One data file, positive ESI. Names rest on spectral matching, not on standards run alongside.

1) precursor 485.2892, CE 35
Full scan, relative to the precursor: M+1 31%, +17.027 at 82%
mz:133.1006 ab:100.00 <C10H13+> | mz:91.0537 ab:17.58 <C7H7+> | mz:149.0954 ab:6.77 <C10H13O+> | mz:105.0693 ab:4.43 <C8H9+>
Result: C29H40O6, [M+H]+: CCCc1ccc(C2OC(C(O)CO)C3OC(c4ccc(CCC)cc4)OC(CCC)C3O2)cc1 or an isomer (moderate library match). It comes off at 104 s.

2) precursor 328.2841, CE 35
mz:62.0598 ab:100.00 <C2H8NO+> | mz:310.2733 ab:24.22 <C19H36NO2+ (H2O lost)> | mz:98.9838 ab:23.16 | mz:93.0362 ab:18.58 | mz:311.2936 ab:16.49 | mz:71.0852 ab:10.63 <C5H11+> | mz:95.0851 ab:10.46 <C7H11+> | mz:265.2519 ab:9.38 <C18H33O+ (CH5NO2 lost)> |
mz:81.0694 ab:9.25 <C6H9+> | mz:69.0697 ab:7.26 <C5H9+> | mz:83.0851 ab:7.16 <C6H11+> | mz:310.3096 ab:6.99 | mz:117.0725 ab:6.81 | mz:109.1008 ab:5.31 <C8H13+> | mz:149.1321 ab:4.46 <C11H17+> | mz:304.2291 ab:4.42 |
mz:111.1166 ab:4.31 <C8H15+>
Result: Likely formula C19H37NO3 ([M+H]+, ion C19H38NO3+). It comes off at 106 s.

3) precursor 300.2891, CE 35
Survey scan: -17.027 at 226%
mz:62.0598 ab:100.00 <C2H8NO+> | mz:300.2891 ab:26.29 <precursor> | mz:57.0696 ab:19.40 <C4H9+> | mz:283.2624 ab:15.34 <C18H35O2+ (NH3 lost)> | mz:149.0958 ab:14.84 | mz:89.0594 ab:13.75 | mz:71.0852 ab:11.96 <C5H11+> | mz:282.2788 ab:7.93 <C18H36NO+ (H2O lost)> |
mz:283.1751 ab:6.60 | mz:109.1008 ab:5.63 <C8H13+> | mz:81.0698 ab:5.39 <C6H9+> | mz:95.0850 ab:5.22 <C7H11+>
Result: [M+H]+, C18H37NO2, CCCCCCCCCCCCCCCC(=O)NCCO, Palmitoylethanolamide [level 2] Shorthand NAE 16:0. Chain, branch and double-bond positions are not determined. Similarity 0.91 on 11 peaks. It comes off at 107 s.

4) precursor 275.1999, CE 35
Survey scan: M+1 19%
mz:121.1007 ab:100.00 <C9H13+> | mz:147.1163 ab:56.54 <C11H15+> | mz:135.1162 ab:55.96 <C10H15+> | mz:67.0539 ab:48.58 <C5H7+> | mz:57.0697 ab:47.73 <C4H9+> | mz:107.0852 ab:40.14 <C8H11+> | mz:162.1395 ab:36.33 <C12H18+•> | mz:275.1993 ab:35.35 <precursor> |
mz:71.0852 ab:30.22 <C5H11+> | mz:91.0538 ab:29.42 <C7H7+> | mz:156.0614 ab:29.03 | mz:218.8358 ab:28.44 | mz:161.1320 ab:28.22 <C12H17+> | mz:105.0695 ab:27.95 <C8H9+> | mz:183.0454 ab:26.86 | mz:159.1168 ab:25.05 <C12H15+> |
mz:69.0696 ab:24.30 <C5H9+> | mz:64.9771 ab:24.08 | mz:85.8823 ab:23.67 | mz:142.8989 ab:23.55 | mz:58.9513 ab:21.80
Result: Composition C18H27O2+; not identified further. It comes off at 108 s.
Chance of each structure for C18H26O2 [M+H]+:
  prop-2-ynyl 3,7,11-trimethyldodeca-2,4,10-trienoate, C#CCOC(=O)C=C(C)C=CCC(C)CCC=C(C)C (0.10)
  CC(C=CC=C(C)C1=C(C)CCCC1(C)C)=CC(=O)O (0.04)
  none of these (0.86)

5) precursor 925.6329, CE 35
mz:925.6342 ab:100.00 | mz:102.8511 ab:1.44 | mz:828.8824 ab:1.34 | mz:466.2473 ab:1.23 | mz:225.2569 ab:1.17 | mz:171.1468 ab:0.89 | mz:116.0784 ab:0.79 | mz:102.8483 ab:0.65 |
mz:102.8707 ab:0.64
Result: Unknown. It comes off at 109 s.

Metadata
Sample origin: Homo sapiens
Mass spectrometer: Obitrap ID-X Tribrid
Decomposition stage: Skeletonised
Clinical group: deceased body donor
Time: 790 days post-mortem
Material: tibial bone
Method: HILIC, positive ESI, metabolomics
Dataset: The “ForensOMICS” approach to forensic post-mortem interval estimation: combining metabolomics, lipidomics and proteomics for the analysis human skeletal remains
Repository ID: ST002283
